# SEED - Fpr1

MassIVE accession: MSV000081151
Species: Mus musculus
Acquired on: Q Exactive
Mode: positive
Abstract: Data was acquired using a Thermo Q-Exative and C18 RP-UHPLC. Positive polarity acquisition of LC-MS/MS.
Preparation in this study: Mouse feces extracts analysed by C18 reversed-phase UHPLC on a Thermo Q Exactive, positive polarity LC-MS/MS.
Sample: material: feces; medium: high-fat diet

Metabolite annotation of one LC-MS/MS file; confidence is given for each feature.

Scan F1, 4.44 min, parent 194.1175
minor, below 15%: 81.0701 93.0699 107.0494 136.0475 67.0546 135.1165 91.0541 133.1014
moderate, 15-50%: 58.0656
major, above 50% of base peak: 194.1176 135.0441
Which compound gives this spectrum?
Composition C11H16NO2+; not identified further. Estimated probability 1.00.
Possible structures for C11H16NO2 [M]+ (probability): (4-carboxyphenyl)methyl-trimethylazanium, C[N+](C)(C)Cc1ccc(C(=O)O)cc1, p=30%; not listed, p=70%
Annotated peaks: 58.0656 C3H8N+; 67.0546 C5H7+; 81.0701 C6H9+; 93.0699 C7H9+; 107.0494 C7H7O+ loss of C4H9NO; 135.0441 C8H7O2+ loss of C3H9N; 194.1176 C11H16NO2+ (precursor)

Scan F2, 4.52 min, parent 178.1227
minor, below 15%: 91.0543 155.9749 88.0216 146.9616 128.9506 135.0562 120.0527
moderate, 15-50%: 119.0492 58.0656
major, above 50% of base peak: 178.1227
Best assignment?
Composition C11H16NO+; not identified further. Estimated probability 1.00.
Possible structures for C11H16NO [M]+ (probability): (3-formylphenyl)methyl-trimethylazanium, C[N+](C)(C)Cc1cccc(C=O)c1, p=34%; (2-formylphenyl)methyl-trimethylazanium, C[N+](C)(C)Cc1ccccc1C=O, p=27%; trimethyl(phenacyl)azanium, C[N+](C)(C)CC(=O)c1ccccc1, p=16%; (4-formylphenyl)methyl-trimethylazanium, C[N+](C)(C)Cc1ccc(C=O)cc1, p=4%; not listed, p=19%
Annotated peaks: 58.0656 C3H8N+; 91.0543 C7H7+ loss of C4H9NO; 119.0492 C8H7O+ loss of C3H9N; 178.1227 C11H16NO+ (precursor)

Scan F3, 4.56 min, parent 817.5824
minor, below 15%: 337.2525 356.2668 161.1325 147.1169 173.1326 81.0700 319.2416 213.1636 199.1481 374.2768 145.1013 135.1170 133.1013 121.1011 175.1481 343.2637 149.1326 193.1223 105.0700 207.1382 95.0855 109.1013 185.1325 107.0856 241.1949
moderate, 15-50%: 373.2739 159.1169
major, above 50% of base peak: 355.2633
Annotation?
Composition C48H81O10+; not identified further. Estimated probability 1.00.
Possible structures for C24H40O5 [2M+H]+ (probability): Muricholic acid, CC(CCC(=O)O)C1CCC2C3C(O)C(O)C4CC(O)CCC4(C)C3CCC12C, p=30%; not listed, p=70%
Annotated peaks: 81.0700 C6H9+; 133.1013 C10H13+; 135.1170 C10H15+; 145.1013 C11H13+; 147.1169 C11H15+; 159.1169 C12H15+; 161.1325 C12H17+; 173.1326 C13H17+; 199.1481 C15H19+; 213.1636 C16H21+; 319.2416 C24H31+; 337.2525 C24H33O+; 355.2633 C24H35O2+; 373.2739 C24H37O3+

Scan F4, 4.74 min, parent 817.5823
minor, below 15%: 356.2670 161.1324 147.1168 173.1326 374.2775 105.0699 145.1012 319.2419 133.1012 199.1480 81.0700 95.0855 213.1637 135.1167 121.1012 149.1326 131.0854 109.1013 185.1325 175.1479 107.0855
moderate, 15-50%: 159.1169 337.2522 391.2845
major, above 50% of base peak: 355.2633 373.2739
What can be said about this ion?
Composition C48H81O10+; not identified further. Estimated probability 1.00.
Possible structures for C24H40O5 [2M+H]+ (probability): Muricholic acid, CC(CCC(=O)O)C1CCC2C3C(O)C(O)C4CC(O)CCC4(C)C3CCC12C, p=30%; not listed, p=70%
Annotated peaks: 81.0700 C6H9+; 95.0855 C7H11+; 105.0699 C8H9+; 133.1012 C10H13+; 135.1167 C10H15+; 145.1012 C11H13+; 147.1168 C11H15+; 159.1169 C12H15+; 161.1324 C12H17+; 173.1326 C13H17+; 199.1480 C15H19+; 213.1637 C16H21+; 319.2419 C24H31+; 337.2522 C24H33O+; 355.2633 C24H35O2+; 373.2739 C24H37O3+; 391.2845 C24H39O4+

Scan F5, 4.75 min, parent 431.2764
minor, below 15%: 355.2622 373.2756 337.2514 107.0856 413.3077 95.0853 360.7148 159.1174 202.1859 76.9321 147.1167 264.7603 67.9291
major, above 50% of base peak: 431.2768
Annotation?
Composition C24H40NaO5+; not identified further. Estimated probability 0.99.
Annotated peaks: 95.0853 C7H11+; 107.0856 C8H11+; 147.1167 C11H15+; 159.1174 C12H15+; 431.2768 C24H40NaO5+ (precursor)

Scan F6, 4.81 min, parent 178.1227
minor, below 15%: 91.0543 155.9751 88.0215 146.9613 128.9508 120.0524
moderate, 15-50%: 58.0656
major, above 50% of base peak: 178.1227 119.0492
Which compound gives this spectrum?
Composition C11H16NO+; not identified further. Estimated probability 1.00.
Possible structures for C11H16NO [M]+ (probability): (3-formylphenyl)methyl-trimethylazanium, C[N+](C)(C)Cc1cccc(C=O)c1, p=34%; (2-formylphenyl)methyl-trimethylazanium, C[N+](C)(C)Cc1ccccc1C=O, p=27%; trimethyl(phenacyl)azanium, C[N+](C)(C)CC(=O)c1ccccc1, p=16%; (4-formylphenyl)methyl-trimethylazanium, C[N+](C)(C)Cc1ccc(C=O)cc1, p=4%; not listed, p=19%
Annotated peaks: 58.0656 C3H8N+; 91.0543 C7H7+ loss of C4H9NO; 119.0492 C8H7O+ loss of C3H9N; 178.1227 C11H16NO+ (precursor)

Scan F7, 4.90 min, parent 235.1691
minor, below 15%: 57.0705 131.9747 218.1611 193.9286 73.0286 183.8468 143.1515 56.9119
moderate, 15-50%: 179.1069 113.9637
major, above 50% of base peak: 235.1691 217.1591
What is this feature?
C15H23O2+; most likely C15H22O2 as [M+H]+. No structure assigned. Estimated probability 0.95.
Possible structures for C15H22O2 [M+H]+ (probability): 3,5-Di-tert-butylbenzoic acid, CC(C)(C)c1cc(C(=O)O)cc(C(C)(C)C)c1, p=8%; 3,5-Di-tert-butylsalicylaldehyde, CC(C)(C)c1cc(C=O)c(O)c(C(C)(C)C)c1, p=3%; not listed, p=89%
Annotated peaks: 57.0705 C4H9+; 73.0286 C3H5O2+; 179.1069 C11H15O2+ loss of C4H8; 217.1591 C15H21O+ loss of H2O; 235.1691 C15H23O2+ (precursor)

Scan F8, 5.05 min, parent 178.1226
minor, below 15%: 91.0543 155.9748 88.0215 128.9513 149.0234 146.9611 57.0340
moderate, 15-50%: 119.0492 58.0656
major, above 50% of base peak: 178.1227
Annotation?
Composition C11H16NO+; not identified further. Estimated probability 1.00.
Possible structures for C11H16NO [M]+ (probability): (3-formylphenyl)methyl-trimethylazanium, C[N+](C)(C)Cc1cccc(C=O)c1, p=34%; (2-formylphenyl)methyl-trimethylazanium, C[N+](C)(C)Cc1ccccc1C=O, p=27%; trimethyl(phenacyl)azanium, C[N+](C)(C)CC(=O)c1ccccc1, p=16%; (4-formylphenyl)methyl-trimethylazanium, C[N+](C)(C)Cc1ccc(C=O)cc1, p=4%; not listed, p=19%
Annotated peaks: 58.0656 C3H8N+; 91.0543 C7H7+ loss of C4H9NO; 119.0492 C8H7O+ loss of C3H9N; 178.1227 C11H16NO+ (precursor)

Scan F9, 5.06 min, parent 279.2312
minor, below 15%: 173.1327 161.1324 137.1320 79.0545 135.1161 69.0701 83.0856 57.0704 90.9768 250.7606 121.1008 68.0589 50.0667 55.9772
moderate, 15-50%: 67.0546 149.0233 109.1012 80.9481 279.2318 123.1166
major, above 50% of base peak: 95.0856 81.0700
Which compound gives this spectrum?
Composition C18H31O2+; not identified further. Class: Fatty Acyls. Estimated probability 1.00.
Annotated peaks: 57.0704 C4H9+; 67.0546 C5H7+; 69.0701 C5H9+; 79.0545 C6H7+; 81.0700 C6H9+; 83.0856 C6H11+; 95.0856 C7H11+; 109.1012 C8H13+; 121.1008 C9H13+; 123.1166 C9H15+; 135.1161 C10H15+; 137.1320 C10H17+; 161.1324 C12H17+; 279.2318 C18H31O2+ (precursor)

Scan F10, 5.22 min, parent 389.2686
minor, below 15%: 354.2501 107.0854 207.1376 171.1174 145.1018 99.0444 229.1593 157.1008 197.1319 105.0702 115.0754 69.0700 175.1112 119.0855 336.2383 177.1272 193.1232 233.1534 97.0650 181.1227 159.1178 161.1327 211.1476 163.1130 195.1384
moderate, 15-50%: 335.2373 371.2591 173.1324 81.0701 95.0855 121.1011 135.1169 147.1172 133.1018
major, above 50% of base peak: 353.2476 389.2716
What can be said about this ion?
[M+H]+ of C24H36O4; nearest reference CC(CCC(=O)O)C1CCC2C3C(=O)CC4CC(=O)CCC4(C)C3CCC12C, or a close isomer. Alternative with the same formula: CC(CCC(=O)O)C1CCC2C3CC(=O)C4CC(=O)CCC4(C)C3CCC12C.
Annotated peaks: 81.0701 C6H9+; 95.0855 C7H11+; 105.0702 C8H9+; 107.0854 C8H11+; 119.0855 C9H11+; 121.1011 C9H13+; 133.1018 C10H13+; 135.1169 C10H15+; 145.1018 C11H13+; 147.1172 C11H15+; 157.1008 C12H13+; 159.1178 C12H15+; 171.1174 C13H15+; 173.1324 C13H17+; 175.1112 C12H15O+; 177.1272 C12H17O+; 181.1227 C11H17O2+; 197.1319 C15H17+; 207.1376 C13H19O2+; 211.1476 C16H19+; 229.1593 C16H21O+; 335.2373 C24H31O+ loss of 3 H2O; 353.2476 C24H33O2+ loss of 2 H2O; 371.2591 C24H35O3+ loss of H2O; 389.2716 C24H37O4+ (precursor)

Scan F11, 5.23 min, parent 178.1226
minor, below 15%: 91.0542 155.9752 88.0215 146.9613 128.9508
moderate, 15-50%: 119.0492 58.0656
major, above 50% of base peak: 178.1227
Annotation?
Composition C11H16NO+; not identified further. Estimated probability 1.00.
Possible structures for C11H16NO [M]+ (probability): (3-formylphenyl)methyl-trimethylazanium, C[N+](C)(C)Cc1cccc(C=O)c1, p=34%; (2-formylphenyl)methyl-trimethylazanium, C[N+](C)(C)Cc1ccccc1C=O, p=27%; trimethyl(phenacyl)azanium, C[N+](C)(C)CC(=O)c1ccccc1, p=16%; (4-formylphenyl)methyl-trimethylazanium, C[N+](C)(C)Cc1ccc(C=O)cc1, p=4%; not listed, p=19%
Annotated peaks: 58.0656 C3H8N+; 91.0542 C7H7+ loss of C4H9NO; 119.0492 C8H7O+ loss of C3H9N; 178.1227 C11H16NO+ (precursor)

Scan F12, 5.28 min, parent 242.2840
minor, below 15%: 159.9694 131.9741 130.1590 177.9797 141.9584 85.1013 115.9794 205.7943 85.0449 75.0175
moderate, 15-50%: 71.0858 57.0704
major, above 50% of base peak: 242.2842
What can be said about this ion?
Composition C16H36N+; not identified further. Estimated probability 1.00.
Annotated peaks: 57.0704 C4H9+; 71.0858 C5H11+; 85.1013 C6H13+; 130.1590 C8H20N+; 242.2842 C16H36N+ (precursor)

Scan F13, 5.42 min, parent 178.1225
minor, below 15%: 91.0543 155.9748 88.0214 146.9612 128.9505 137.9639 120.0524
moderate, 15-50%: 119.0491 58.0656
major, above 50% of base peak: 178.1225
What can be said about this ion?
Composition C11H16NO+; not identified further. Estimated probability 1.00.
Possible structures for C11H16NO [M]+ (probability): (3-formylphenyl)methyl-trimethylazanium, C[N+](C)(C)Cc1cccc(C=O)c1, p=34%; (2-formylphenyl)methyl-trimethylazanium, C[N+](C)(C)Cc1ccccc1C=O, p=27%; trimethyl(phenacyl)azanium, C[N+](C)(C)CC(=O)c1ccccc1, p=16%; (4-formylphenyl)methyl-trimethylazanium, C[N+](C)(C)Cc1ccc(C=O)cc1, p=4%; not listed, p=19%
Annotated peaks: 58.0656 C3H8N+; 91.0543 C7H7+ loss of C4H9NO; 119.0491 C8H7O+ loss of C3H9N; 178.1225 C11H16NO+ (precursor)

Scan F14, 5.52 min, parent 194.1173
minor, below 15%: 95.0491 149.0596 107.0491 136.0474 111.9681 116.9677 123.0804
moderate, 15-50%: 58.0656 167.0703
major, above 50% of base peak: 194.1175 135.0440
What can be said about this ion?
Composition C11H16NO2+; not identified further. Estimated probability 0.97.
Annotated peaks: 58.0656 C3H8N+; 95.0491 C6H7O+ loss of C5H9NO; 107.0491 C7H7O+ loss of C4H9NO; 135.0440 C8H7O2+ loss of C3H9N; 149.0596 C9H9O2+ loss of C2H7N; 194.1175 C11H16NO2+ (precursor)

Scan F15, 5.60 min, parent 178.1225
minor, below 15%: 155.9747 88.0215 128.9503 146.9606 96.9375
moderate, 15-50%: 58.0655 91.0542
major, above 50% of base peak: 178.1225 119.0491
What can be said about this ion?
Composition C11H16NO+; not identified further. Estimated probability 1.00.
Possible structures for C11H16NO [M]+ (probability): trimethyl(phenacyl)azanium, C[N+](C)(C)CC(=O)c1ccccc1, p=23%; (3-formylphenyl)methyl-trimethylazanium, C[N+](C)(C)Cc1cccc(C=O)c1, p=18%; (2-formylphenyl)methyl-trimethylazanium, C[N+](C)(C)Cc1ccccc1C=O, p=17%; (4-formylphenyl)methyl-trimethylazanium, C[N+](C)(C)Cc1ccc(C=O)cc1, p=4%; not listed, p=38%
Annotated peaks: 58.0655 C3H8N+; 91.0542 C7H7+ loss of C4H9NO; 119.0491 C8H7O+ loss of C3H9N; 178.1225 C11H16NO+ (precursor)

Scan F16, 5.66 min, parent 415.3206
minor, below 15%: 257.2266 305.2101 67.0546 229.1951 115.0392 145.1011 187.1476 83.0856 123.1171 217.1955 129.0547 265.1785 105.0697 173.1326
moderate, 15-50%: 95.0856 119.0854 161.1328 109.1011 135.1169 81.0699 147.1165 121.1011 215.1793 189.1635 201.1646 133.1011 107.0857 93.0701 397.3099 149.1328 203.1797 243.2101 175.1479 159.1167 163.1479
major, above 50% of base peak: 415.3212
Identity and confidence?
Composition C27H43O3+; not identified further. Estimated probability 1.00.
Annotated peaks: 67.0546 C5H7+; 81.0699 C6H9+; 83.0856 C6H11+; 93.0701 C7H9+; 95.0856 C7H11+; 105.0697 C8H9+; 107.0857 C8H11+; 109.1011 C8H13+; 115.0392 C5H7O3+; 119.0854 C9H11+; 121.1011 C9H13+; 123.1171 C9H15+; 129.0547 C6H9O3+; 133.1011 C10H13+; 135.1169 C10H15+; 145.1011 C11H13+; 147.1165 C11H15+; 149.1328 C11H17+; 159.1167 C12H15+; 161.1328 C12H17+; 163.1479 C12H19+; 173.1326 C13H17+; 175.1479 C13H19+; 187.1476 C14H19+; 189.1635 C14H21+; 201.1646 C15H21+; 203.1797 C15H23+; 215.1793 C16H23+; 217.1955 C16H25+; 229.1951 C17H25+; 243.2101 C18H27+; 257.2266 C19H29+; 305.2101 C19H29O3+; 397.3099 C27H41O2+ loss of H2O; 415.3212 C27H43O3+ (precursor)

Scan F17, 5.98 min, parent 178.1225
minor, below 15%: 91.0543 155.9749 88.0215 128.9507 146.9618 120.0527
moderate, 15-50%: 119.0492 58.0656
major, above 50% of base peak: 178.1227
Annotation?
Composition C11H16NO+; not identified further. Estimated probability 1.00.
Possible structures for C11H16NO [M]+ (probability): (3-formylphenyl)methyl-trimethylazanium, C[N+](C)(C)Cc1cccc(C=O)c1, p=34%; (2-formylphenyl)methyl-trimethylazanium, C[N+](C)(C)Cc1ccccc1C=O, p=27%; trimethyl(phenacyl)azanium, C[N+](C)(C)CC(=O)c1ccccc1, p=16%; (4-formylphenyl)methyl-trimethylazanium, C[N+](C)(C)Cc1ccc(C=O)cc1, p=4%; not listed, p=19%
Annotated peaks: 58.0656 C3H8N+; 91.0543 C7H7+ loss of C4H9NO; 119.0492 C8H7O+ loss of C3H9N; 178.1227 C11H16NO+ (precursor)

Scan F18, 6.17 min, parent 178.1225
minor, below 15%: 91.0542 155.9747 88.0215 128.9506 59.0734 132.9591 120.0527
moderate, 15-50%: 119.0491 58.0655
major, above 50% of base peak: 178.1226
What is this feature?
Composition C11H16NO+; not identified further. Estimated probability 1.00.
Possible structures for C11H16NO [M]+ (probability): (3-formylphenyl)methyl-trimethylazanium, C[N+](C)(C)Cc1cccc(C=O)c1, p=34%; (2-formylphenyl)methyl-trimethylazanium, C[N+](C)(C)Cc1ccccc1C=O, p=27%; trimethyl(phenacyl)azanium, C[N+](C)(C)CC(=O)c1ccccc1, p=16%; (4-formylphenyl)methyl-trimethylazanium, C[N+](C)(C)Cc1ccc(C=O)cc1, p=4%; not listed, p=19%
Annotated peaks: 58.0655 C3H8N+; 91.0542 C7H7+ loss of C4H9NO; 119.0491 C8H7O+ loss of C3H9N; 178.1226 C11H16NO+ (precursor)
